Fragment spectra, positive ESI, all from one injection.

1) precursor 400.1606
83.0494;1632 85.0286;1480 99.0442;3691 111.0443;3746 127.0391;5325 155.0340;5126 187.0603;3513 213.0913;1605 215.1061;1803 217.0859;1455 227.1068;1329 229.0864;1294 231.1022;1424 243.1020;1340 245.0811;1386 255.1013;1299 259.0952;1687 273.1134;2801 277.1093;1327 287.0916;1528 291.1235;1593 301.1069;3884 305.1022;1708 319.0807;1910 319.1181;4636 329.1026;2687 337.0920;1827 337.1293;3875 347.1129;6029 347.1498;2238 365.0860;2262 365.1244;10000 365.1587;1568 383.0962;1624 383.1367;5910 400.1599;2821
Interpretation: Likely formula C18H22O9 ([M+NH4]+, ion C18H26NO9+). Confidence 0.97. Observed at 229 s.
Peaks: 83.0494 C5H7O+; 85.0286 C4H5O2+; 99.0442 C5H7O2+; 111.0443 C6H7O2+; 127.0391 C6H7O3+; 155.0340 C7H7O4+; 187.0603 C8H11O5+; 213.0913 C14H13O2+; 215.1061 C14H15O2+; 217.0859 C13H13O3+; 227.1068 C15H15O2+; 231.1022 C14H15O3+; 243.1020 C15H15O3+; 255.1013 C16H15O3+; 287.0916 C16H15O5+; 291.1235 C16H19O5+; 301.1069 C17H17O5+; 305.1022 C16H17O6+; 319.0807 C16H15O7+; 319.1181 C17H19O6+; 329.1026 C18H17O6+; 337.0920 C16H17O8+; 337.1293 C17H21O7+; 347.1129 C18H19O7+; 365.1244 C18H21O8+; 400.1599 precursor

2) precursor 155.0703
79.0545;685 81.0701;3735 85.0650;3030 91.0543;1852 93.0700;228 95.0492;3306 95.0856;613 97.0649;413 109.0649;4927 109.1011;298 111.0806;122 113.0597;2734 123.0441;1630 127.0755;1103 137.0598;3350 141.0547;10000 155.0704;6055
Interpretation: Composition C8H11O3+; not identified further. Possibly formed in the source. Confidence 1.00. Observed at 231 s.
Peaks: 79.0545 C6H7+; 81.0701 C6H9+; 85.0650 C5H9O+; 91.0543 C7H7+; 95.0492 C6H7O+; 97.0649 C6H9O+; 109.0649 C7H9O+; 113.0597 C6H9O2+; 123.0441 C7H7O2+; 127.0755 C7H11O2+; 137.0598 C8H9O2+; 141.0547 C7H9O3+; 155.0704 precursor

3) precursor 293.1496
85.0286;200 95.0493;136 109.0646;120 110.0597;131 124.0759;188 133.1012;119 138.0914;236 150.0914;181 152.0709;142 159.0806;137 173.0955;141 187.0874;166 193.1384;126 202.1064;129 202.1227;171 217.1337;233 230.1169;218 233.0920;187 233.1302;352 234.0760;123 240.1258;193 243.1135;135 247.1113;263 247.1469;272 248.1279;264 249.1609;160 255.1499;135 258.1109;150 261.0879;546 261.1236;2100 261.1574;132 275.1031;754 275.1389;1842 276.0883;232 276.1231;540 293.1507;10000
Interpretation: Composition C15H21N2O4+; not identified further. Confidence 0.97. Observed at 226 s.
Peaks: 85.0286 C4H5O2+; 95.0493 C6H7O+; 109.0646 C7H9O+; 110.0597 C6H8NO+; 124.0759 C7H10NO+; 133.1012 C10H13+; 138.0914 C8H12NO+; 150.0914 C9H12NO+; 152.0709 C8H10NO2+; 159.0806 C11H11O+; 173.0955 C12H13O+; 187.0874 C11H11N2O+; 202.1227 C13H16NO+; 217.1337 C13H17N2O+; 230.1169 C14H16NO2+; 233.0920 C12H13N2O3+; 234.0760 C12H12NO4+; 243.1135 C14H15N2O2+; 248.1279 C14H18NO3+; 249.1609 C14H21N2O2+; 261.1236 C14H17N2O3+; 275.1389 C15H19N2O3+; 276.1231 C15H18NO4+; 293.1507 precursor

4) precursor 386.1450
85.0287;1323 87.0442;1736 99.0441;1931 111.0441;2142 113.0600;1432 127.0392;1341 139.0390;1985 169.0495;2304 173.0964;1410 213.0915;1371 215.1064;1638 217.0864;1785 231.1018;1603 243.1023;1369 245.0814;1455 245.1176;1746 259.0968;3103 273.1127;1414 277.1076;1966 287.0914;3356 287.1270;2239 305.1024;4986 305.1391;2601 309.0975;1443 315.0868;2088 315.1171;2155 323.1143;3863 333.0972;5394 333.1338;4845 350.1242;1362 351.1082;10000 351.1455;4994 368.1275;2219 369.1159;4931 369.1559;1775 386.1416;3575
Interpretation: Likely formula C17H20O9 ([M+NH4]+, ion C17H24NO9+). Confidence 0.95. Observed at 219 s.
Peaks: 85.0287 C4H5O2+; 87.0442 C4H7O2+; 99.0441 C5H7O2+; 111.0441 C6H7O2+; 113.0600 C6H9O2+; 127.0392 C6H7O3+; 139.0390 C7H7O3+; 169.0495 C8H9O4+; 173.0964 C12H13O+; 213.0915 C14H13O2+; 215.1064 C14H15O2+; 217.0864 C13H13O3+; 231.1018 C14H15O3+; 243.1023 C15H15O3+; 245.0814 C14H13O4+; 245.1176 C15H17O3+; 259.0968 C15H15O4+; 273.1127 C16H17O4+; 277.1076 C15H17O5+; 287.0914 C16H15O5+; 305.1024 C16H17O6+; 309.0975 C15H17O7+; 315.0868 C17H15O6+; 333.0972 C17H17O7+; 350.1242 C17H20NO7+; 351.1082 C17H19O8+; 386.1416 precursor

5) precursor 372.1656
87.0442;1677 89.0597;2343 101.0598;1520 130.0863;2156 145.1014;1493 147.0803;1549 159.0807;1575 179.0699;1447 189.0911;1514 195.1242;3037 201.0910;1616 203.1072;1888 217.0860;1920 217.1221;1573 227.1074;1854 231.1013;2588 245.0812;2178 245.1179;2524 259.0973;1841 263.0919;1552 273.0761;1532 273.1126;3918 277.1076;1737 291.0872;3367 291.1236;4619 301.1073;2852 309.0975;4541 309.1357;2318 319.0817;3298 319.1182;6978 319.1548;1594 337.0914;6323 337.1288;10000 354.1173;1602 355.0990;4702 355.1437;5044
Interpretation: Composition C17H26NO8+; not identified further. Confidence 1.00. Observed at 220 s.
Peaks: 87.0442 C4H7O2+; 89.0597 C4H9O2+; 101.0598 C5H9O2+; 145.1014 C11H13+; 147.0803 C10H11O+; 159.0807 C11H11O+; 179.0699 C10H11O3+; 189.0911 C12H13O2+; 201.0910 C13H13O2+; 203.1072 C13H15O2+; 217.1221 C14H17O2+; 227.1074 C15H15O2+; 231.1013 C14H15O3+; 245.0812 C14H13O4+; 245.1179 C15H17O3+; 259.0973 C15H15O4+; 263.0919 C14H15O5+; 273.0761 C15H13O5+; 273.1126 C16H17O4+; 277.1076 C15H17O5+; 291.0872 C15H15O6+; 291.1236 C16H19O5+; 301.1073 C17H17O5+; 309.0975 C15H17O7+; 319.1182 C17H19O6+; 337.1288 C17H21O7+

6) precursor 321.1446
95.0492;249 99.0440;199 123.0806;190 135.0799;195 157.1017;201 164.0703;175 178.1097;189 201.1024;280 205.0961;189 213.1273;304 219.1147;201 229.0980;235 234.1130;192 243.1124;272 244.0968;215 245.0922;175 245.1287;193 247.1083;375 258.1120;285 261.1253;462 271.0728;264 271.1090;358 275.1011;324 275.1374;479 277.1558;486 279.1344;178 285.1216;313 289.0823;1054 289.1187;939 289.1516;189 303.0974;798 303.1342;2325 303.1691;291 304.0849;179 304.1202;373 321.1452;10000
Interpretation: Composition C16H21N2O5+; not identified further. Confidence 1.00. Observed at 222 s.
Peaks: 95.0492 C6H7O+; 99.0440 C5H7O2+; 123.0806 C8H11O+; 135.0799 C9H11O+; 157.1017 C12H13+; 164.0703 C9H10NO2+; 201.1024 C12H13N2O+; 213.1273 C15H17O+; 229.0980 C13H13N2O2+; 234.1130 C13H16NO3+; 243.1124 C14H15N2O2+; 244.0968 C14H14NO3+; 245.0922 C13H13N2O3+; 245.1287 C14H17N2O2+; 247.1083 C13H15N2O3+; 258.1120 C15H16NO3+; 277.1558 C15H21N2O3+; 279.1344 C14H19N2O4+; 289.1187 C15H17N2O4+; 303.1342 C16H19N2O4+; 321.1452 precursor

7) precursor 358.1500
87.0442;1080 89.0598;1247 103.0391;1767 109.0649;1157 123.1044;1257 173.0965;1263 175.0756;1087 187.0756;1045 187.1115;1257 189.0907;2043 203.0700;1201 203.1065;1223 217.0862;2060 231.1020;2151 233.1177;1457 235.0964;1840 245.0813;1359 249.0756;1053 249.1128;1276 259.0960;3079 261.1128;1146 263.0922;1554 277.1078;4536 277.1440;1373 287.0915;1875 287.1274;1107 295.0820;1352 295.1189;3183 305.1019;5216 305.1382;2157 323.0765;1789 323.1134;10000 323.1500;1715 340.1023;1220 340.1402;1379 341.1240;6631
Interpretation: Composition C16H24NO8+; not identified further. Confidence 1.00. Observed at 221 s.
Peaks: 87.0442 C4H7O2+; 89.0598 C4H9O2+; 103.0391 C4H7O3+; 109.0649 C7H9O+; 173.0965 C12H13O+; 175.0756 C11H11O2+; 187.0756 C12H11O2+; 187.1115 C13H15O+; 189.0907 C12H13O2+; 203.1065 C13H15O2+; 217.0862 C13H13O3+; 231.1020 C14H15O3+; 233.1177 C14H17O3+; 235.0964 C13H15O4+; 245.0813 C14H13O4+; 249.0756 C13H13O5+; 249.1128 C14H17O4+; 259.0960 C15H15O4+; 261.1128 C15H17O4+; 263.0922 C14H15O5+; 277.1078 C15H17O5+; 287.0915 C16H15O5+; 295.0820 C14H15O7+; 305.1019 C16H17O6+; 323.1134 C16H19O7+; 340.1402 C16H22NO7+; 341.1240 C16H21O8+

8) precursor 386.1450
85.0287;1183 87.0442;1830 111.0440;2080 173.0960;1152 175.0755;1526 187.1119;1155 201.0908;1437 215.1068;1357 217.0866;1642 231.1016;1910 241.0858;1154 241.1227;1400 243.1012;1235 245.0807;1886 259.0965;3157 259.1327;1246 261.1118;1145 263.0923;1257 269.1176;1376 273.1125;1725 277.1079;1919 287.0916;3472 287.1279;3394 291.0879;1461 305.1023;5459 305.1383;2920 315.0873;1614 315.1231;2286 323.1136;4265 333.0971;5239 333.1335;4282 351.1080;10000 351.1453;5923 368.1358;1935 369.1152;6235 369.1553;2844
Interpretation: Likely formula C17H20O9 ([M+NH4]+, ion C17H24NO9+). Confidence 0.94. Observed at 225 s.
Peaks: 85.0287 C4H5O2+; 87.0442 C4H7O2+; 111.0440 C6H7O2+; 173.0960 C12H13O+; 175.0755 C11H11O2+; 187.1119 C13H15O+; 201.0908 C13H13O2+; 215.1068 C14H15O2+; 217.0866 C13H13O3+; 231.1016 C14H15O3+; 241.0858 C15H13O3+; 241.1227 C16H17O2+; 243.1012 C15H15O3+; 245.0807 C14H13O4+; 259.0965 C15H15O4+; 259.1327 C16H19O3+; 261.1118 C15H17O4+; 263.0923 C14H15O5+; 273.1125 C16H17O4+; 277.1079 C15H17O5+; 287.0916 C16H15O5+; 305.1023 C16H17O6+; 315.0873 C17H15O6+; 323.1136 C16H19O7+; 333.0971 C17H17O7+; 351.1080 C17H19O8+

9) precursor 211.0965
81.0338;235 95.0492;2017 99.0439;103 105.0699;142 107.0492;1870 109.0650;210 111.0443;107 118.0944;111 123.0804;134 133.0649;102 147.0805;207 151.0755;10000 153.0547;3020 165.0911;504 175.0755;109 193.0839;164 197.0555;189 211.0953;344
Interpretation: Composition C11H15O4+; not identified further. Confidence 1.00. Observed at 230 s.
Peaks: 95.0492 C6H7O+; 107.0492 C7H7O+; 151.0755 C9H11O2+; 153.0547 C8H9O3+; 165.0911 C10H13O2+; 211.0953 precursor

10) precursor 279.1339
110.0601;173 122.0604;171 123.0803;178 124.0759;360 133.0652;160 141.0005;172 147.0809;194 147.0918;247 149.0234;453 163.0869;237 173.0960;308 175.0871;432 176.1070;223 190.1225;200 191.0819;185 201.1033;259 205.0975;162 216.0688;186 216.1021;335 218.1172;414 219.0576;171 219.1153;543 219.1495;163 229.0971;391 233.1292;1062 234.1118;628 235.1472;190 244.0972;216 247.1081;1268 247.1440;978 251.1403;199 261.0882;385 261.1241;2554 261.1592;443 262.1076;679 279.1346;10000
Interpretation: Composition C14H19N2O4+; not identified further. Confidence 0.95. Observed at 221 s.
Peaks: 110.0601 C6H8NO+; 122.0604 C7H8NO+; 123.0803 C8H11O+; 124.0759 C7H10NO+; 133.0652 C9H9O+; 147.0809 C10H11O+; 147.0918 C9H11N2+; 149.0234 C8H5O3+; 163.0869 C9H11N2O+; 173.0960 C12H13O+; 175.0871 C10H11N2O+; 176.1070 C11H14NO+; 190.1225 C12H16NO+; 191.0819 C10H11N2O2+; 201.1033 C12H13N2O+; 205.0975 C11H13N2O2+; 216.1021 C13H14NO2+; 218.1172 C13H16NO2+; 229.0971 C13H13N2O2+; 233.1292 C13H17N2O2+; 234.1118 C13H16NO3+; 244.0972 C14H14NO3+; 247.1081 C13H15N2O3+; 261.1241 C14H17N2O3+; 262.1076 C14H16NO4+; 279.1346 precursor

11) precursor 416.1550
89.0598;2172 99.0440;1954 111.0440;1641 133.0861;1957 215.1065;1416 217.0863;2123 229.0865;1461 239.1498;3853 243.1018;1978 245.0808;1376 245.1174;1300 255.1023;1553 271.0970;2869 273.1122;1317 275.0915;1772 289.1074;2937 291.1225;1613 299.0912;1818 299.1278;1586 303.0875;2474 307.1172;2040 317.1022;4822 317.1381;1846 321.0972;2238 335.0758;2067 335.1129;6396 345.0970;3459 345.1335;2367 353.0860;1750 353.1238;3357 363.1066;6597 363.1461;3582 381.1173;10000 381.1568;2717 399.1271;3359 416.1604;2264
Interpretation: Likely formula C18H22O10 ([M+NH4]+, ion C18H26NO10+). Confidence 0.94. Observed at 221 s.
Peaks: 89.0598 C4H9O2+; 99.0440 C5H7O2+; 111.0440 C6H7O2+; 133.0861 C6H13O3+; 215.1065 C14H15O2+; 217.0863 C13H13O3+; 243.1018 C15H15O3+; 245.1174 C15H17O3+; 255.1023 C16H15O3+; 271.0970 C16H15O4+; 273.1122 C16H17O4+; 275.0915 C15H15O5+; 289.1074 C16H17O5+; 291.1225 C16H19O5+; 299.0912 C17H15O5+; 303.0875 C16H15O6+; 307.1172 C16H19O6+; 317.1022 C17H17O6+; 321.0972 C16H17O7+; 335.0758 C16H15O8+; 335.1129 C17H19O7+; 345.0970 C18H17O7+; 353.0860 C16H17O9+; 353.1238 C17H21O8+; 381.1173 C18H21O9+; 416.1604 precursor

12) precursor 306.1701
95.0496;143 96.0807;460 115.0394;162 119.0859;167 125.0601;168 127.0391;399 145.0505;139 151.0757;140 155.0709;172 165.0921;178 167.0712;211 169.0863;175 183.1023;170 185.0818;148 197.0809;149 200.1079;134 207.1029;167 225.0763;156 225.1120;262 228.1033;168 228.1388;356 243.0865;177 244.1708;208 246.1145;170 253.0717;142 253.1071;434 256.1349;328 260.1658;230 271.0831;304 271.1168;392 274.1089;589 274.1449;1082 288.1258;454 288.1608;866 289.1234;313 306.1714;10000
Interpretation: Composition C17H24NO4+; not identified further. Confidence 0.97. Observed at 217 s.
Peaks: 95.0496 C6H7O+; 96.0807 C6H10N+; 115.0394 C5H7O3+; 119.0859 C9H11+; 125.0601 C7H9O2+; 127.0391 C6H7O3+; 145.0505 C6H9O4+; 151.0757 C9H11O2+; 155.0709 C8H11O3+; 165.0921 C10H13O2+; 167.0712 C9H11O3+; 169.0863 C9H13O3+; 183.1023 C10H15O3+; 185.0818 C9H13O4+; 197.0809 C10H13O4+; 200.1079 C13H14NO+; 225.1120 C12H17O4+; 228.1388 C15H18NO+; 244.1708 C16H22NO+; 274.1449 C16H20NO3+; 306.1714 precursor

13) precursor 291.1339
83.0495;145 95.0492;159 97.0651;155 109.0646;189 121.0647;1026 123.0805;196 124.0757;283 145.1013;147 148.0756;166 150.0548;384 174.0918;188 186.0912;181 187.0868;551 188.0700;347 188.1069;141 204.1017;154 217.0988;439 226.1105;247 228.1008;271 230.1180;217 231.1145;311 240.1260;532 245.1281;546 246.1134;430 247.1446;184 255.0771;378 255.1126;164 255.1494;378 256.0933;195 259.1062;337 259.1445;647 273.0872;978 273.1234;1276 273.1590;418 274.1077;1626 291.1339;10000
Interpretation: Composition C15H19N2O4+; not identified further. Confidence 0.99. Observed at 227 s.
Peaks: 83.0495 C5H7O+; 95.0492 C6H7O+; 97.0651 C6H9O+; 109.0646 C7H9O+; 121.0647 C8H9O+; 123.0805 C8H11O+; 124.0757 C7H10NO+; 145.1013 C11H13+; 148.0756 C9H10NO+; 150.0548 C8H8NO2+; 174.0918 C11H12NO+; 186.0912 C12H12NO+; 187.0868 C11H11N2O+; 188.0700 C11H10NO2+; 188.1069 C12H14NO+; 204.1017 C12H14NO2+; 226.1105 C14H14N2O+•; 230.1180 C14H16NO2+; 245.1281 C14H17N2O2+; 246.1134 C14H16NO3+; 247.1446 C14H19N2O2+; 255.1126 C15H15N2O2+; 273.1234 C15H17N2O3+; 274.1077 C15H16NO4+; 291.1339 precursor

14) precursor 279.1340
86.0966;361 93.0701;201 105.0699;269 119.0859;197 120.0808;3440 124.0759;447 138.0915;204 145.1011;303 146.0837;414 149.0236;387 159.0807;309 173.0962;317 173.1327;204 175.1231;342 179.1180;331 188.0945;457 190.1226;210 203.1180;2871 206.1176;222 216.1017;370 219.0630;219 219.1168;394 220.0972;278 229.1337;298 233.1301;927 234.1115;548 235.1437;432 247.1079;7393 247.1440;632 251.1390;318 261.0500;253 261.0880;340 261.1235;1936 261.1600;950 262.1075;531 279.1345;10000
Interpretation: Composition C14H19N2O4+; not identified further. Confidence 0.95. Observed at 226 s.
Peaks: 86.0966 C5H12N+; 120.0808 C8H10N+; 124.0759 C7H10NO+; 145.1011 C11H13+; 149.0236 C8H5O3+; 159.0807 C11H11O+; 173.0962 C12H13O+; 175.1231 C11H15N2+; 179.1180 C10H15N2O+; 203.1180 C12H15N2O+; 216.1017 C13H14NO2+; 235.1437 C13H19N2O2+; 247.1079 C13H15N2O3+; 251.1390 C13H19N2O3+; 261.1235 C14H17N2O3+; 262.1075 C14H16NO4+; 279.1345 precursor

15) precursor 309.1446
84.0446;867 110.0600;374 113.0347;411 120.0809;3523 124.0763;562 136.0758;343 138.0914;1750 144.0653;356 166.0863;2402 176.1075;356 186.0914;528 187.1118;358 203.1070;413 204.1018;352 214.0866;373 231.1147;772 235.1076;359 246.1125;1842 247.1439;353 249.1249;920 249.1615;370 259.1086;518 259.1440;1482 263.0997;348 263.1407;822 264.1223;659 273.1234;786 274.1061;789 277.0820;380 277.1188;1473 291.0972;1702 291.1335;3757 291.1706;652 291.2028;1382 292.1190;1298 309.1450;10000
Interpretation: Likely formula C15H20N2O5 ([M+H]+, ion C15H21N2O5+). Confidence 0.88. Observed at 224 s.
Peaks: 84.0446 C4H6NO+; 110.0600 C6H8NO+; 113.0347 C4H5N2O2+; 120.0809 C8H10N+; 124.0763 C7H10NO+; 136.0758 C8H10NO+; 138.0914 C8H12NO+; 144.0653 C6H10NO3+; 166.0863 C9H12NO2+; 176.1075 C11H14NO+; 186.0914 C12H12NO+; 187.1118 C13H15O+; 203.1070 C13H15O2+; 204.1018 C12H14NO2+; 214.0866 C13H12NO2+; 235.1076 C12H15N2O3+; 246.1125 C14H16NO3+; 247.1439 C14H19N2O2+; 259.1086 C14H15N2O3+; 264.1223 C14H18NO4+; 273.1234 C15H17N2O3+; 277.1188 C14H17N2O4+; 291.1335 C15H19N2O4+; 292.1190 C15H18NO5+; 309.1450 precursor

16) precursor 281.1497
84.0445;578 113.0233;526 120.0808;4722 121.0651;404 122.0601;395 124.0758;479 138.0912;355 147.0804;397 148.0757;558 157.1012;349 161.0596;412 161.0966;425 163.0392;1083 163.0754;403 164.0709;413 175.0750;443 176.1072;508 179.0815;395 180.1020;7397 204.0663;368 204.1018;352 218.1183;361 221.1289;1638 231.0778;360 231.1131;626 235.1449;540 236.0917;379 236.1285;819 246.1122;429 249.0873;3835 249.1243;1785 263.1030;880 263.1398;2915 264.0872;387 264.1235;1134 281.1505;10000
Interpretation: Likely formula C14H20N2O4 ([M+H]+, ion C14H21N2O4+). Confidence 0.94. Observed at 232 s.
Ranked candidates for C14H20N2O4 [M+H]+: COC(=O)C(Cc1ccccc1)NC(=O)C(N)C(C)O (in silico): 17%; not listed: 83%
Peaks: 84.0445 C4H6NO+; 113.0233 C5H5O3+; 120.0808 C8H10N+; 121.0651 C8H9O+; 122.0601 C7H8NO+; 124.0758 C7H10NO+; 138.0912 C8H12NO+; 147.0804 C10H11O+; 148.0757 C9H10NO+; 157.1012 C12H13+; 161.0596 C10H9O2+; 161.0966 C11H13O+; 163.0392 C9H7O3+; 163.0754 C10H11O2+; 164.0709 C9H10NO2+; 175.0750 C11H11O2+; 176.1072 C11H14NO+; 179.0815 C9H11N2O2+; 180.1020 C10H14NO2+; 204.0663 C11H10NO3+; 204.1018 C12H14NO2+; 218.1183 C13H16NO2+; 221.1289 C12H17N2O2+; 231.1131 C13H15N2O2+; 235.1449 C13H19N2O2+; 236.0917 C12H14NO4+; 236.1285 C13H18NO3+; 246.1122 C14H16NO3+; 249.1243 C13H17N2O3+; 263.1398 C14H19N2O3+; 264.1235 C14H18NO4+; 281.1505 precursor

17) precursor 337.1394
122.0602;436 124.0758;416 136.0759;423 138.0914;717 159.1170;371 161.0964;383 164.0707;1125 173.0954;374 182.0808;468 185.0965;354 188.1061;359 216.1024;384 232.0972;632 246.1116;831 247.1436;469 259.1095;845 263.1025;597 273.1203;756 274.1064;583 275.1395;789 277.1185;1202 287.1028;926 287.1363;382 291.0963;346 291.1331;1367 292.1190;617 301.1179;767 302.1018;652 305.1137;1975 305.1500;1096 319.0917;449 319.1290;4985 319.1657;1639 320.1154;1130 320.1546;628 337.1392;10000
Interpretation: Composition C16H21N2O6+; not identified further. Confidence 0.99. Observed at 225 s.
Peaks: 122.0602 C7H8NO+; 124.0758 C7H10NO+; 136.0759 C8H10NO+; 138.0914 C8H12NO+; 159.1170 C12H15+; 161.0964 C11H13O+; 164.0707 C9H10NO2+; 173.0954 C12H13O+; 182.0808 C9H12NO3+; 185.0965 C13H13O+; 216.1024 C13H14NO2+; 232.0972 C13H14NO3+; 247.1436 C14H19N2O2+; 263.1025 C13H15N2O4+; 273.1203 C12H19NO6+•; 275.1395 C15H19N2O3+; 277.1185 C14H17N2O4+; 287.1028 C15H15N2O4+; 292.1190 C15H18NO5+; 301.1179 C16H17N2O4+; 302.1018 C16H16NO5+; 305.1137 C15H17N2O5+; 319.1290 C16H19N2O5+; 337.1392 precursor

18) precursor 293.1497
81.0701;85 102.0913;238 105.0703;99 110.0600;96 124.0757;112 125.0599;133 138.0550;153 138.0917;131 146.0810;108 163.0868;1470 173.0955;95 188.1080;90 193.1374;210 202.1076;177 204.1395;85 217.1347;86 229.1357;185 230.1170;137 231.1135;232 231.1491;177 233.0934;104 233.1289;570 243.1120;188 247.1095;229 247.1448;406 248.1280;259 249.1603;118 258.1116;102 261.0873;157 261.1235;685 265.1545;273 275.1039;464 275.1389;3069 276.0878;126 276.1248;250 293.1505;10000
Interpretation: Composition C15H21N2O4+; not identified further. Confidence 0.99. Observed at 220 s.
Peaks: 102.0913 C5H12NO+; 125.0599 C7H9O2+; 138.0550 C7H8NO2+; 138.0917 C8H12NO+; 163.0868 C9H11N2O+; 202.1076 C9H16NO4+; 230.1170 C14H16NO2+; 231.1135 C13H15N2O2+; 231.1491 C14H19N2O+; 233.1289 C13H17N2O2+; 243.1120 C14H15N2O2+; 247.1448 C14H19N2O2+; 248.1280 C14H18NO3+; 261.1235 C14H17N2O3+; 265.1545 C14H21N2O3+; 275.1389 C15H19N2O3+; 293.1505 precursor

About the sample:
Source given for the study: environmental samples
Extract: PPL solid-phase extraction
Material: algae extract 5% in marine DOM
Method: laboratory 1
Data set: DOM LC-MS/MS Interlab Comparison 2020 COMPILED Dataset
